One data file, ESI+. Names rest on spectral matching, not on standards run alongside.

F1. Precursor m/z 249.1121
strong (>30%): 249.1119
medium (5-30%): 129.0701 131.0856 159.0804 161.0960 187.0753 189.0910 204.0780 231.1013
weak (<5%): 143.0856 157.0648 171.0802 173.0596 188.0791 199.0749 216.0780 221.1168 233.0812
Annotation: Composition C14H17O4+; not identified further. Confidence 1.00. Retention 2.6 min.
Peaks: 129.0701 C10H9+ (loss of C4H8O4); 131.0856 C10H11+ (loss of C4H6O4); 143.0856 C11H11+ (loss of C3H6O4); 157.0648 C11H9O+ (loss of C3H8O3); 159.0804 C11H11O+ (loss of C3H6O3); 161.0960 C11H13O+ (loss of C3H4O3); 171.0802 C12H11O+ (loss of C2H6O3); 173.0596 C11H9O2+ (loss of C3H8O2); 187.0753 C12H11O2+ (loss of C2H6O2); 189.0910 C12H13O2+ (loss of C2H4O2); 199.0749 C13H11O2+ (loss of CH6O2); 204.0780 C12H12O3+•; 216.0780 C13H12O3+•; 221.1168 C13H17O3+ (loss of CO); 231.1013 C14H15O3+ (loss of H2O); 233.0812 C13H13O4+ (loss of CH4); 249.1119 precursor

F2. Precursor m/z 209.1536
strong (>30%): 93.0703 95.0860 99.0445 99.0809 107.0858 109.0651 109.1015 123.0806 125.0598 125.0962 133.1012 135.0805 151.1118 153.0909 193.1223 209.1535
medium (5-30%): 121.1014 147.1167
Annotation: Composition C13H21O2+; not identified further. Confidence 1.00. Retention 2.4 min.
Peaks: 93.0703 C7H9+ (loss of C6H12O2); 95.0860 C7H11+ (loss of C6H10O2); 99.0445 C5H7O2+ (loss of C8H14); 99.0809 C6H11O+ (loss of C7H10O); 107.0858 C8H11+ (loss of C5H10O2); 109.0651 C7H9O+ (loss of C6H12O); 109.1015 C8H13+ (loss of C5H8O2); 121.1014 C9H13+ (loss of C4H8O2); 123.0806 C8H11O+ (loss of C5H10O); 125.0598 C7H9O2+ (loss of C6H12); 125.0962 C8H13O+ (loss of C5H8O); 133.1012 C10H13+ (loss of C3H8O2); 135.0805 C9H11O+ (loss of C4H10O); 147.1167 C11H15+ (loss of C2H6O2); 151.1118 C10H15O+ (loss of C3H6O); 153.0909 C9H13O2+ (loss of C4H8); 193.1223 C12H17O2+ (loss of CH4); 209.1535 precursor

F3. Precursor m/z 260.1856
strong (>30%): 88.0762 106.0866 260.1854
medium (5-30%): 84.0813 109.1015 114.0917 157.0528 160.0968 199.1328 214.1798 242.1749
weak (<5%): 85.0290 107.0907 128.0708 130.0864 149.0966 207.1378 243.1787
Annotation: Composition C13H26NO4+; not identified further. Confidence 0.99. Retention 2.4 min.
Peaks: 84.0813 C5H10N+ (loss of C8H16O4); 85.0290 C4H5O2+ (loss of C9H21NO2); 88.0762 C4H10NO+ (loss of C9H16O3); 106.0866 C4H12NO2+ (loss of C9H14O2); 109.1015 C8H13+ (loss of C5H13NO4); 114.0917 C6H12NO+ (loss of C7H14O3); 128.0708 C6H10NO2+ (loss of C7H16O2); 160.0968 C7H14NO3+ (loss of C6H12O); 199.1328 C11H19O3+ (loss of C2H7NO); 214.1798 C12H24NO2+ (loss of CH2O2); 242.1749 C13H24NO3+ (loss of H2O); 260.1854 precursor

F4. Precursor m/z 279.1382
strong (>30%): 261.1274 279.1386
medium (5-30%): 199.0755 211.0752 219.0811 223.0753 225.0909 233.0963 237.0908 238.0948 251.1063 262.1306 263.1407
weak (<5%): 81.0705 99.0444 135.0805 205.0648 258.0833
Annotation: Composition C19H19O2+; not identified further. Confidence 1.00. Retention 2.5 min.
Peaks: 81.0705 C6H9+ (loss of C13H10O2); 99.0444 C5H7O2+ (loss of C14H12); 135.0805 C9H11O+ (loss of C10H8O); 199.0755 C13H11O2+ (loss of C6H8); 205.0648 C15H9O+ (loss of C4H10O); 211.0752 C14H11O2+ (loss of C5H8); 219.0811 C16H11O+ (loss of C3H8O); 223.0753 C15H11O2+ (loss of C4H8); 225.0909 C15H13O2+ (loss of C4H6); 233.0963 C17H13O+ (loss of C2H6O); 237.0908 C16H13O2+ (loss of C3H6); 251.1063 C17H15O2+ (loss of C2H4); 261.1274 C19H17O+ (loss of H2O); 279.1386 precursor

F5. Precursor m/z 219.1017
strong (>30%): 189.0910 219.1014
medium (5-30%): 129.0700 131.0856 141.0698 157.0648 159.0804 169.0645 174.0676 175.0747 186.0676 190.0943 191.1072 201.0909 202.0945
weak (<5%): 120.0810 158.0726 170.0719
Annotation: Composition C13H15O3+; not identified further. Confidence 1.00. Retention 2.5 min.
Peaks: 129.0700 C10H9+ (loss of C3H6O3); 131.0856 C10H11+ (loss of C3H4O3); 141.0698 C11H9+ (loss of C2H6O3); 157.0648 C11H9O+ (loss of C2H6O2); 159.0804 C11H11O+ (loss of C2H4O2); 169.0645 C12H9O+ (loss of CH6O2); 174.0676 C11H10O2+•; 175.0747 C11H11O2+ (loss of C2H4O); 189.0910 C12H13O2+ (loss of CH2O); 191.1072 C12H15O2+ (loss of CO); 201.0909 C13H13O2+ (loss of H2O); 219.1014 precursor

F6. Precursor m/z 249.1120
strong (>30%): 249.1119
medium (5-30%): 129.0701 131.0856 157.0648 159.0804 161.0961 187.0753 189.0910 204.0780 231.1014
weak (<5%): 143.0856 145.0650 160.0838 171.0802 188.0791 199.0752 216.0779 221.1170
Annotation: Composition C14H17O4+; not identified further. Confidence 1.00. Retention 2.5 min.
Peaks: 129.0701 C10H9+ (loss of C4H8O4); 131.0856 C10H11+ (loss of C4H6O4); 143.0856 C11H11+ (loss of C3H6O4); 145.0650 C10H9O+ (loss of C4H8O3); 157.0648 C11H9O+ (loss of C3H8O3); 159.0804 C11H11O+ (loss of C3H6O3); 161.0961 C11H13O+ (loss of C3H4O3); 171.0802 C12H11O+ (loss of C2H6O3); 187.0753 C12H11O2+ (loss of C2H6O2); 189.0910 C12H13O2+ (loss of C2H4O2); 199.0752 C13H11O2+ (loss of CH6O2); 204.0780 C12H12O3+•; 216.0779 C13H12O3+•; 221.1170 C13H17O3+ (loss of CO); 231.1014 C14H15O3+ (loss of H2O); 249.1119 precursor

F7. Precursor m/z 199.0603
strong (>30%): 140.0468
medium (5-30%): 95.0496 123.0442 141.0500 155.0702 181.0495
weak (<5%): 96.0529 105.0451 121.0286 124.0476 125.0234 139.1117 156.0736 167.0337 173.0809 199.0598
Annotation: Level 2: Syringic acid | C9H10O5 | [M+H]+ | COc1cc(C(=O)O)cc(OC)c1O. Class: Benzene and substituted derivatives. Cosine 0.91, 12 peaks. Retention 2.5 min.
Peaks: 95.0496 C6H7O+ (loss of C3H4O4); 121.0286 C7H5O2+ (loss of C2H6O3); 123.0442 C7H7O2+ (loss of C2H4O3); 125.0234 C6H5O3+ (loss of C3H6O2); 140.0468 C7H8O3+•; 155.0702 C8H11O3+ (loss of CO2); 167.0337 C8H7O4+ (loss of CH4O); 181.0495 C9H9O4+ (loss of H2O); 199.0598 precursor

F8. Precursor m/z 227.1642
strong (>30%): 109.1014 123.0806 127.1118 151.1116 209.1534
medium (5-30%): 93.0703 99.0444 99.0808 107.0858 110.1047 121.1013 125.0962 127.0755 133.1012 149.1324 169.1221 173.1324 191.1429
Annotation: Composition C13H23O3+; not identified further. Confidence 1.00. Retention 2.5 min.
Peaks: 93.0703 C7H9+ (loss of C6H14O3); 99.0444 C5H7O2+ (loss of C8H16O); 99.0808 C6H11O+ (loss of C7H12O2); 107.0858 C8H11+ (loss of C5H12O3); 109.1014 C8H13+ (loss of C5H10O3); 121.1013 C9H13+ (loss of C4H10O3); 123.0806 C8H11O+ (loss of C5H12O2); 125.0962 C8H13O+ (loss of C5H10O2); 127.0755 C7H11O2+ (loss of C6H12O); 127.1118 C8H15O+ (loss of C5H8O2); 133.1012 C10H13+ (loss of C3H10O3); 149.1324 C11H17+ (loss of C2H6O3); 151.1116 C10H15O+ (loss of C3H8O2); 169.1221 C10H17O2+ (loss of C3H6O); 173.1324 C13H17+ (loss of 3 H2O); 191.1429 C13H19O+ (loss of 2 H2O); 209.1534 C13H21O2+ (loss of H2O)

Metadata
Sample origin: Homo sapiens
Instrument: Q Exactive
Preparation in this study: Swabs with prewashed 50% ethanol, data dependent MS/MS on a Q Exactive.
Extract: 50% ethanol swab
Material: skin or object surface swab
Study: MS Group 4 Person 4.1 through 4.4
MassIVE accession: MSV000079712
